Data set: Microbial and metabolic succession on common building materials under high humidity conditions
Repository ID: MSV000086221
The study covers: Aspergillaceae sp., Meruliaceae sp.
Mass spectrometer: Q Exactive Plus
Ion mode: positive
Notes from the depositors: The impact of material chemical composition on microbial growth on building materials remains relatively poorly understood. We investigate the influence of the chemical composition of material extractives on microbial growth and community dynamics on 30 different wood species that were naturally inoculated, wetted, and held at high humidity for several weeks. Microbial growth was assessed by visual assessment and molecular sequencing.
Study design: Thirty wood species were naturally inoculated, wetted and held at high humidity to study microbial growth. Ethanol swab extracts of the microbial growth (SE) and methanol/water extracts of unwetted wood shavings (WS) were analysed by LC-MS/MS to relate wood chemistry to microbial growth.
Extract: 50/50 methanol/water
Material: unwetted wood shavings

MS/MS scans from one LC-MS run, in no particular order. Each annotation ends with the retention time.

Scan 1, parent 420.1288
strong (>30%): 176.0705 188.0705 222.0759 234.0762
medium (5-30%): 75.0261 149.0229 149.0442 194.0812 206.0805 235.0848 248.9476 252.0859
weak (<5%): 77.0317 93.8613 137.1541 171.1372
Tentative composition C20H22NO9+. RT = 4.4 min.
Annotated peaks: 149.0229: C8H5O3+; 149.0442: C5H9O5+; 176.0705: C10H10NO2+; 188.0705: C11H10NO2+; 194.0812: C10H12NO3+; 206.0805: C11H12NO3+; 222.0759: C11H12NO4+ (loss of C9H10O5); 234.0762: C12H12NO4+ (loss of C8H10O5); 252.0859: C12H14NO5+ (loss of C8H8O4)

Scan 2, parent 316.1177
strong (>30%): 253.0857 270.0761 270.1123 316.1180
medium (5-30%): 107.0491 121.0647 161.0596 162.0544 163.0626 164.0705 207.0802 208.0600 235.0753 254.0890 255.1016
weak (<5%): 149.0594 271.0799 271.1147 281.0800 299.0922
Composition C17H18NO5+; not identified further. Likely class: Isoquinolines and derivatives. RT = 4.0 min.
Annotated peaks: 107.0491: C7H7O+; 121.0647: C8H9O+ (loss of C9H9NO4); 149.0594: C9H9O2+ (loss of C8H9NO3); 161.0596: C10H9O2+ (loss of C7H9NO3); 162.0544: C9H8NO2+ (loss of C8H10O3); 164.0705: C9H10NO2+ (loss of C8H8O3); 207.0802: C15H11O+ (loss of C2H7NO4); 208.0600: C10H10NO4+ (loss of C7H8O); 235.0753: C16H11O2+ (loss of CH7NO3); 253.0857: C16H13O3+ (loss of CH5NO2); 255.1016: C16H15O3+ (loss of CH3NO2); 270.0761: C15H12NO4+ (loss of C2H6O); 270.1123: C16H16NO3+ (loss of CH2O2); 281.0800: C17H13O4+ (loss of H2O + NH3); 299.0922: C17H15O5+ (loss of NH3); 316.1180: precursor

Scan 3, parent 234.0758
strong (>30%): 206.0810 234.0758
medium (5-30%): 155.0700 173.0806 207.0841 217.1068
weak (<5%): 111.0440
Ion C12H12NO4+, likely [M+H]+ of C12H11NO4; structure open. RT = 3.6 min.
Candidates for C12H11NO4 [M+H]+, with the chance of each: 4,8-dimethoxyquinoline-2-carboxylic acid, COc1cc(C(=O)O)nc2c(OC)cccc12, p=0.13; 6,8-dimethoxyquinoline-2-carboxylic acid, COc1cc(OC)c2nc(C(=O)O)ccc2c1, p=0.04; 5,8-dimethoxyisoquinoline-3-carboxylic acid, COc1ccc(OC)c2cc(C(=O)O)ncc12, p=0.03; not listed, p=0.80
Annotated peaks: 111.0440: C6H7O2+ (loss of C6H5NO2); 206.0810: C11H12NO3+ (loss of CO); 234.0758: precursor

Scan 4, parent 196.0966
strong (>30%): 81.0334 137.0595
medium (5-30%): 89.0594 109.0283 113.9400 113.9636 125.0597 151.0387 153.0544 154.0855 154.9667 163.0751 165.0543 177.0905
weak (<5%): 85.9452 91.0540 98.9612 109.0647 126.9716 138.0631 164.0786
Tentative: N-Acetyldopamine (C10H13NO3, [M+H]+), CC(=O)NCCc1ccc(O)c(O)c1, or a close isomer. RT = 3.7 min.
Annotated peaks: 81.0334: C5H5O+ (loss of C5H9NO2); 89.0594: C4H9O2+ (loss of C6H5NO); 91.0540: C7H7+ (loss of C3H7NO3); 109.0283: C6H5O2+ (loss of C4H9NO); 109.0647: C7H9O+ (loss of C3H5NO2); 137.0595: C8H9O2+ (loss of C2H5NO); 151.0387: C8H7O3+ (loss of C2H7N); 154.0855: C8H12NO2+ (loss of C2H2O)

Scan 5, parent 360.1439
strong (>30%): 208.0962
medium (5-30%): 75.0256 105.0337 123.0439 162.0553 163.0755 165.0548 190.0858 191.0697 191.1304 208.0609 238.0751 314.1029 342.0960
Ion C19H22NO6+, likely [M+H]+ of C19H21NO6; structure open. RT = 4.0 min.
Annotated peaks: 105.0337: C7H5O+; 123.0439: C7H7O2+; 162.0553: C9H8NO2+ (loss of C10H14O4); 163.0755: C10H11O2+ (loss of C9H11NO4); 165.0548: C9H9O3+ (loss of C10H13NO3); 190.0858: C11H12NO2+ (loss of C8H10O4); 191.0697: C11H11O3+ (loss of C8H11NO3); 208.0609: C10H10NO4+ (loss of C9H12O2); 208.0962: C11H14NO3+ (loss of C8H8O3); 314.1029: C17H16NO5+ (loss of C2H6O)

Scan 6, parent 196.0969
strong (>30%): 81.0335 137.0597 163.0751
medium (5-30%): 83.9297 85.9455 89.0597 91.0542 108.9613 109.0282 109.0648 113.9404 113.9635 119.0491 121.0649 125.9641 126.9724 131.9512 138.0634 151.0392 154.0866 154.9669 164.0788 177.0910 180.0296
Composition C10H14NO3+; not identified further. RT = 4.2 min.
Annotated peaks: 81.0335: C5H5O+ (loss of C5H9NO2); 89.0597: C4H9O2+ (loss of C6H5NO); 91.0542: C7H7+ (loss of C3H7NO3); 109.0282: C6H5O2+ (loss of C4H9NO); 109.0648: C7H9O+ (loss of C3H5NO2); 119.0491: C8H7O+ (loss of C2H7NO2); 121.0649: C8H9O+ (loss of C2H5NO2); 137.0597: C8H9O2+ (loss of C2H5NO); 151.0392: C8H7O3+ (loss of C2H7N); 154.0866: C8H12NO2+ (loss of C2H2O)

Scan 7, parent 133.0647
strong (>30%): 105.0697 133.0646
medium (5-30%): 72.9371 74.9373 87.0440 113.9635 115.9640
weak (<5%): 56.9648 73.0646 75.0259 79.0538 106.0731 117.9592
Composition C9H9O+; not identified further. RT = 4.4 min.
Annotated peaks: 79.0538: C6H7+ (loss of C3H2O); 105.0697: C8H9+ (loss of CO); 133.0646: precursor

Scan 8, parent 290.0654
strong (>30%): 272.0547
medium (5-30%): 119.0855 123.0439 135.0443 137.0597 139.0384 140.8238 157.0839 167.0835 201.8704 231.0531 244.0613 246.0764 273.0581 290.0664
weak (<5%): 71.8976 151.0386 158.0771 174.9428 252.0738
Ion C14H12NO6+, likely [M+H]+ of C14H11NO6; structure open. RT = 3.7 min.
Annotated peaks: 123.0439: C7H7O2+ (loss of C7H5NO4); 135.0443: C8H7O2+ (loss of C6H5NO4); 137.0597: C8H9O2+ (loss of C6H3NO4); 139.0384: C7H7O3+ (loss of C7H5NO3); 151.0386: C8H7O3+ (loss of C6H5NO3); 244.0613: C13H10NO4+ (loss of CH2O2); 246.0764: C13H12NO4+ (loss of CO2); 272.0547: C14H10NO5+ (loss of H2O); 290.0664: precursor

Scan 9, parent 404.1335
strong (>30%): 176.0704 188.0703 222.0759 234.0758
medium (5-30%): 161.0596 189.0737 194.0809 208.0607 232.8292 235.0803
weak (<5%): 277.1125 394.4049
Precursor ion composition C20H22NO8+; no structure assigned. RT = 4.4 min.
Annotated peaks: 161.0596: C10H9O2+; 176.0704: C10H10NO2+; 188.0703: C11H10NO2+; 194.0809: C10H12NO3+; 208.0607: C10H10NO4+ (loss of C10H12O4); 222.0759: C11H12NO4+ (loss of C9H10O4); 234.0758: C12H12NO4+ (loss of C8H10O4)

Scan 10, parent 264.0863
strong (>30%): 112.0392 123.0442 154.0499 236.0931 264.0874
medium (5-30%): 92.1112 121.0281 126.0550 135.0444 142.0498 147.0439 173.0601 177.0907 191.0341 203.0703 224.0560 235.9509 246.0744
Ion C13H14NO5+, likely [M+H]+ of C13H13NO5; structure open. RT = 3.7 min.
Annotated peaks: 112.0392: C5H6NO2+ (loss of C8H8O3); 121.0281: C7H5O2+ (loss of C6H9NO3); 123.0442: C7H7O2+ (loss of C6H7NO3); 126.0550: C6H8NO2+ (loss of C7H6O3); 135.0444: C8H7O2+ (loss of C5H7NO3); 142.0498: C6H8NO3+ (loss of C7H6O2); 147.0439: C9H7O2+ (loss of C4H7NO3); 154.0499: C7H8NO3+ (loss of C6H6O2); 173.0601: C11H9O2+ (loss of C2H5NO3); 177.0907: C11H13O2+ (loss of C2HNO3); 191.0341: C10H7O4+ (loss of C3H7NO); 203.0703: C12H11O3+ (loss of CH3NO2); 224.0560: C10H10NO5+ (loss of C3H4); 264.0874: precursor

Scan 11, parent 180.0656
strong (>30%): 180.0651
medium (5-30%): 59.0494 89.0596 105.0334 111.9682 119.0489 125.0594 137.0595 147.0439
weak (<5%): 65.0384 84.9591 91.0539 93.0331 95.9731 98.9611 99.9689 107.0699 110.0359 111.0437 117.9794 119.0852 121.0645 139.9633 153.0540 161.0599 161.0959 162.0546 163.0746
Ion C9H10NO3+, likely [M+H]+ of C9H9NO3; structure open. RT = 3.9 min.
Annotated peaks: 59.0494: C3H7O+ (loss of C6H3NO2); 65.0384: C5H5+ (loss of C4H5NO3); 91.0539: C7H7+ (loss of C2H3NO3); 93.0331: C6H5O+ (loss of C3H5NO2); 105.0334: C7H5O+ (loss of C2H5NO2); 110.0359: C6H6O2+•; 111.0437: C6H7O2+ (loss of C3H3NO); 119.0489: C8H7O+ (loss of CH3NO2); 121.0645: C8H9O+ (loss of CHNO2); 125.0594: C7H9O2+ (loss of C2HNO); 137.0595: C8H9O2+ (loss of HNCO); 153.0540: C8H9O3+ (loss of HCN); 162.0546: C9H8NO2+ (loss of H2O); 180.0651: precursor

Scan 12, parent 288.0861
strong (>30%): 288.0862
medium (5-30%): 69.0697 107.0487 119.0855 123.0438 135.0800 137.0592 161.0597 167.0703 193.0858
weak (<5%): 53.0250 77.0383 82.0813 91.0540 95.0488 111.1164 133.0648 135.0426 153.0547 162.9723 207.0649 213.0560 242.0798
Tentative composition C15H14NO5+. RT = 3.5 min.
Annotated peaks: 69.0697: C5H9+; 77.0383: C6H5+; 91.0540: C7H7+ (loss of C8H7NO5); 95.0488: C6H7O+ (loss of C9H7NO4); 107.0487: C7H7O+ (loss of C8H7NO4); 119.0855: C9H11+ (loss of C6H3NO5); 123.0438: C7H7O2+ (loss of C8H7NO3); 133.0648: C9H9O+ (loss of C6H5NO4); 135.0800: C9H11O+ (loss of C6H3NO4); 137.0592: C8H9O2+ (loss of C7H5NO3); 153.0547: C8H9O3+ (loss of C7H5NO2); 161.0597: C10H9O2+ (loss of C5H5NO3); 167.0703: C9H11O3+ (loss of C6H3NO2); 207.0649: C11H11O4+ (loss of C4H3NO); 242.0798: C14H12NO3+ (loss of CH2O2); 288.0862: precursor

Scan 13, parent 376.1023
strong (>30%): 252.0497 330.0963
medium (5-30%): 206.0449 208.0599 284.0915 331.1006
Composition C18H18NO8+; not identified further. RT = 4.0 min.
Annotated peaks: 206.0449: C10H8NO4+ (loss of C8H10O4); 208.0599: C10H10NO4+ (loss of C8H8O4); 252.0497: C11H10NO6+ (loss of C7H8O2); 284.0915: C16H14NO4+ (loss of C2H4O4); 330.0963: C17H16NO6+ (loss of CH2O2)

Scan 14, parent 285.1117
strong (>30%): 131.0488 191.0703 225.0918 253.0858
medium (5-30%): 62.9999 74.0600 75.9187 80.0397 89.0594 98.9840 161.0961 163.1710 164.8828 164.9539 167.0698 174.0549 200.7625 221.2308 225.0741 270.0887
Composition C17H17O4+; not identified further. RT = 3.5 min.
Annotated peaks: 131.0488: C9H7O+ (loss of C8H10O3); 161.0961: C11H13O+ (loss of C6H4O3); 167.0698: C9H11O3+ (loss of C8H6O); 191.0703: C11H11O3+ (loss of C6H6O); 225.0918: C15H13O2+ (loss of C2H4O2); 253.0858: C16H13O3+ (loss of CH4O)

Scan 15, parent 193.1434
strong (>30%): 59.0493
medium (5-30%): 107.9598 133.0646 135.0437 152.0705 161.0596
Ion C9H21O4+, likely [M+H]+ of C9H20O4; structure open. RT = 4.0 min.
Candidates for C9H20O4 [M+H]+, with the chance of each: 2-[2-(2-hydroxypropoxy)propoxy]propan-1-ol, CC(O)COC(C)COC(C)CO, p=0.26; 3-[3-(3-hydroxypropoxy)propoxy]propan-1-ol, OCCCOCCCOCCCO, p=0.03; not listed, p=0.71
Annotated peaks: 59.0493: C3H7O+ (loss of C6H14O3)

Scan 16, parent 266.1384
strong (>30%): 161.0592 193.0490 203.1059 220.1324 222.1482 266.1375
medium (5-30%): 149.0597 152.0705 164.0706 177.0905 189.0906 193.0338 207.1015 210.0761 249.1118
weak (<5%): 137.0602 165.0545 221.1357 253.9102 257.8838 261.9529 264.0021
Composition C14H20NO4+; not identified further. RT = 4.3 min.
Annotated peaks: 137.0602: C8H9O2+ (loss of C6H11NO2); 149.0597: C9H9O2+ (loss of C5H11NO2); 152.0705: C8H10NO2+ (loss of C6H10O2); 161.0592: C10H9O2+ (loss of C4H11NO2); 164.0706: C9H10NO2+ (loss of C5H10O2); 165.0545: C9H9O3+ (loss of C5H11NO); 177.0905: C11H13O2+ (loss of C3H7NO2); 189.0906: C12H13O2+ (loss of C2H7NO2); 193.0490: C10H9O4+ (loss of C4H11N); 203.1059: C13H15O2+ (loss of CH5NO2); 207.1015: C12H15O3+ (loss of C2H5NO); 210.0761: C10H12NO4+ (loss of C4H8); 220.1324: C13H18NO2+ (loss of CH2O2); 222.1482: C13H20NO2+ (loss of CO2); 249.1118: C14H17O4+ (loss of NH3); 266.1375: precursor

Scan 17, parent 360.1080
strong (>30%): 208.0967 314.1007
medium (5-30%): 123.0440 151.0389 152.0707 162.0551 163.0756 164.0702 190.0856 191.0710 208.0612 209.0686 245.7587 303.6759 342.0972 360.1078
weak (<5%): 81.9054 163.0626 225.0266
Composition C18H18NO7+; not identified further. RT = 3.5 min.
Annotated peaks: 123.0440: C7H7O2+; 151.0389: C8H7O3+; 152.0707: C8H10NO2+; 162.0551: C9H8NO2+ (loss of C9H10O5); 163.0756: C10H11O2+ (loss of C8H7NO5); 164.0702: C9H10NO2+ (loss of C9H8O5); 190.0856: C11H12NO2+ (loss of C7H6O5); 191.0710: C11H11O3+ (loss of C7H7NO4); 208.0612: C10H10NO4+ (loss of C8H8O3); 208.0967: C11H14NO3+ (loss of C7H4O4); 314.1007: C17H16NO5+ (loss of CH2O2); 342.0972: C18H16NO6+ (loss of H2O); 360.1078: precursor

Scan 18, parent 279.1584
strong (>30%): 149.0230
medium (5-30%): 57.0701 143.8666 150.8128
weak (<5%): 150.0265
Ion C16H23O4+, likely [M+H]+ of C16H22O4; structure open. RT = 4.1 min.
Candidates for C16H22O4 [M+H]+, with the chance of each: Dibutyl phthalate, CCCCOC(=O)c1ccccc1C(=O)OCCCC, p=0.30; Diisobutyl phthalate, CC(C)COC(=O)c1ccccc1C(=O)OCC(C)C, p=0.10; Octyl hydrogen phthalate, CCCCCCCCOC(=O)c1ccccc1C(=O)O, p=0.04; not listed, p=0.56
Annotated peaks: 57.0701: C4H9+; 149.0230: C8H5O3+ (loss of C8H18O)

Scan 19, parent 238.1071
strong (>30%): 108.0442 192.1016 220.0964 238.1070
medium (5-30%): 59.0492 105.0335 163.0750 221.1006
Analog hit: DIBOA | O=C1C(O)Oc2ccccc2N1O | [M+H]+ | delta +56.0626 | +C4H8. 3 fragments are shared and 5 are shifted. Formula C12H15NO4, [M+H]+. The scaffold is a hypothesis. RT = 4.5 min.
Annotated peaks: 108.0442: C6H6NO+ (loss of C6H10O3); 192.1016: C11H14NO2+ (loss of CH2O2); 220.0964: C12H14NO3+ (loss of H2O); 238.1070: precursor
